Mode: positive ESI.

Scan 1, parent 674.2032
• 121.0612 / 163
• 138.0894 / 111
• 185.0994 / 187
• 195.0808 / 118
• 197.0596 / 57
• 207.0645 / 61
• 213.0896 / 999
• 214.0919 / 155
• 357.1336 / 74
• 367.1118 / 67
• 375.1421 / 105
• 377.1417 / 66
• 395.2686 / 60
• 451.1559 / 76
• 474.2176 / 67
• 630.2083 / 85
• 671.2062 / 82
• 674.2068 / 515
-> The ion is C30H37NNaO15+. Another ion of the same compound would help confirm this. RT 2.7 min.
Peaks: 674.2068 C30H37NNaO15+ precursor; 630.2083 C29H37NNaO13+; 375.1421 C20H23O7+; 213.0896 C14H13O2+; 207.0645 C11H11O4+; 197.0596 C13H9O2+; 138.0894 C8H12NO+; 121.0612 C6H10NaO+

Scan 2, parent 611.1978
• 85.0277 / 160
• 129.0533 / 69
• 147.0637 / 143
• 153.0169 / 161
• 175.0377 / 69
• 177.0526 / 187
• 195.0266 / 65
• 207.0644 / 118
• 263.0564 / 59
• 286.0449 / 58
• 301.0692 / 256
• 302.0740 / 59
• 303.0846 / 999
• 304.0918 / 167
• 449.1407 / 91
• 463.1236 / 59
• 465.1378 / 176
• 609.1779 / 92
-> Neohesperidin, COc1ccc(C2CC(=O)c3c(O)cc(OC4OC(CO)C(O)C(O)C4OC4OC(C)C(O)C(O)C4O)cc3O2)cc1O or a close isomer (C28H34O15, [M+H]+). Class: Flavonoids. RT 2.8 min.
Candidates for C28H34O15 [M+H]+, with the chance of each: Hesperidin, COc1ccc(C2CC(=O)c3c(O)cc(OC4OC(COC5OC(C)C(O)C(O)C5O)C(O)C(O)C4O)cc3O2)cc1O, p=0.30; Neohesperidin, COc1ccc(C2CC(=O)c3c(O)cc(OC4OC(CO)C(O)C(O)C4OC4OC(C)C(O)C(O)C4O)cc3O2)cc1O, p=0.15; not listed, p=0.55
Peaks: 465.1378 C22H25O11+; 463.1236 C22H23O11+; 449.1407 C22H25O10+; 303.0846 C16H15O6+; 301.0692 C16H13O6+; 263.0564 C6H15O11+; 207.0644 C11H11O4+; 195.0266 C9H7O5+; 177.0526 C10H9O3+; 175.0377 C10H7O3+; 153.0169 C7H5O4+; 147.0637 C6H11O4+; 129.0533 C6H9O3+; 85.0277 C4H5O2+

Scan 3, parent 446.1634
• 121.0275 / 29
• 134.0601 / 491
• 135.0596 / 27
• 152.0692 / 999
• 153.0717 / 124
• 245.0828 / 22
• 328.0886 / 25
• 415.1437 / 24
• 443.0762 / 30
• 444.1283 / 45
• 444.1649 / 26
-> C19H28NO11+; most likely C19H27NO11 as [M+H]+. No structure assigned. RT 2.2 min.
Candidates for C19H27NO11 [M+H]+, with the chance of each: Lucuminamide, NC(=O)C(OC1OC(COC2OCC(O)C(O)C2O)C(O)C(O)C1O)c1ccccc1, p=0.07; CNc1ccccc1C(=O)OC1OC(COC2OCC(O)C(O)C2O)C(O)C(O)C1O (in silico), p=0.05; CNc1ccccc1C(=O)OC1OC(COC2OCC(O)(CO)C2O)C(O)C(O)C1O (in silico), p=0.03; not listed, p=0.85
Peaks: 152.0692 C8H10NO2+; 134.0601 C8H8NO+

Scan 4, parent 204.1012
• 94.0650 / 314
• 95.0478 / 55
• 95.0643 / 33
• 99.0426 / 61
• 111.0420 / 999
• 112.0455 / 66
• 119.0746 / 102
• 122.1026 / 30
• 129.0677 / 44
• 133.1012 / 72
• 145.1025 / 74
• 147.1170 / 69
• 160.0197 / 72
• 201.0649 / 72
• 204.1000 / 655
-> The ion is C12H14NO2+. RT 2.6 min.
Candidates for C12H13NO2 [M+H]+, with the chance of each: [5-(anilinomethyl)furan-2-yl]methanol, OCc1ccc(CNc2ccccc2)o1, p=0.18; not listed, p=0.82
Peaks: 204.1000 C12H14NO2+ precursor; 133.1012 C10H13+; 129.0677 C10H9+; 111.0420 C6H7O2+; 99.0426 C5H7O2+; 95.0478 C6H7O+; 94.0650 C6H8N+

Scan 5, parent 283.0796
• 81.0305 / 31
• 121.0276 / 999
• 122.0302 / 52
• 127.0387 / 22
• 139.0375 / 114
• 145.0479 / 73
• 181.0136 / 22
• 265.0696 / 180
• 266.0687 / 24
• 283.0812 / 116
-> The ion is C13H15O7+. RT 2.2 min.
Peaks: 283.0812 C13H15O7+ precursor; 265.0696 C13H13O6+; 145.0479 C6H9O4+; 139.0375 C7H7O3+; 121.0276 C7H5O2+

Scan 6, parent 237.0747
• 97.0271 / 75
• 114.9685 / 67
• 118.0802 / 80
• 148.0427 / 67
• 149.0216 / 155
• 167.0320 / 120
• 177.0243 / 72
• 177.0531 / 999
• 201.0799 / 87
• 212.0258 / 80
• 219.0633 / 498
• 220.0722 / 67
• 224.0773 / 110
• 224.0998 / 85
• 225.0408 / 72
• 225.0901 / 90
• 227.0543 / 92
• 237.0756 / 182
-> The ion is C12H13O5+. RT 2.0 min.
Peaks: 237.0756 C12H13O5+ precursor; 219.0633 C12H11O4+; 177.0531 C10H9O3+; 167.0320 C8H7O4+; 149.0216 C8H5O3+; 97.0271 C5H5O2+

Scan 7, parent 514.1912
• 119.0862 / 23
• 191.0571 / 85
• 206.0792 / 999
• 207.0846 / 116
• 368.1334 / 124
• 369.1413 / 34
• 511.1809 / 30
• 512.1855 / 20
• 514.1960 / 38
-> C23H32NO12+; most likely C23H31NO12 as [M+H]+. No structure assigned. Class: Quinolines and derivatives. RT 2.4 min.
Candidates for C23H31NO12 [M+H]+, with the chance of each: COc1cc(=O)n(C)c2c(OC3OC(COC4OC(C)C(O)C(O)C4O)C(O)C(O)C3O)cccc12 (in silico), p=0.14; not listed, p=0.86
Peaks: 368.1334 C17H22NO8+; 206.0792 C11H12NO3+

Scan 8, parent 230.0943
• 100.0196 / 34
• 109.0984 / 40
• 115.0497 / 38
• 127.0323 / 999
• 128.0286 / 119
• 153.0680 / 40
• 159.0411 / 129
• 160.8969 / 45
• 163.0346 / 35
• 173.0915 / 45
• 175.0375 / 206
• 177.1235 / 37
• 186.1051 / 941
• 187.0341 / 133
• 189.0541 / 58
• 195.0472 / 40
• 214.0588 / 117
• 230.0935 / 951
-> The ion is C9H16N3O2S+. Class: Carboxylic acids and derivatives. RT 2.1 min.
Peaks: 230.0935 C9H16N3O2S+ precursor; 186.1051 C8H16N3S+; 127.0323 C5H7N2S+

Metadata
Species: Citrus sinensis
Acquired on: maXis 4G
Study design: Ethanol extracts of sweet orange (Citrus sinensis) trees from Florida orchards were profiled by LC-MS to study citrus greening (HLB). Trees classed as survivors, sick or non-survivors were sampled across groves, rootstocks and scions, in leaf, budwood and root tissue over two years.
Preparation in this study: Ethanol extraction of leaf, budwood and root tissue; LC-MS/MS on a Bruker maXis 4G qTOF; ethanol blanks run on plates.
Extract: ethanol
Genotype: rootstock Swingle
Strain: Valencia scion
Material: Roots
Disease rating: 5
Setting: orchard grove
Data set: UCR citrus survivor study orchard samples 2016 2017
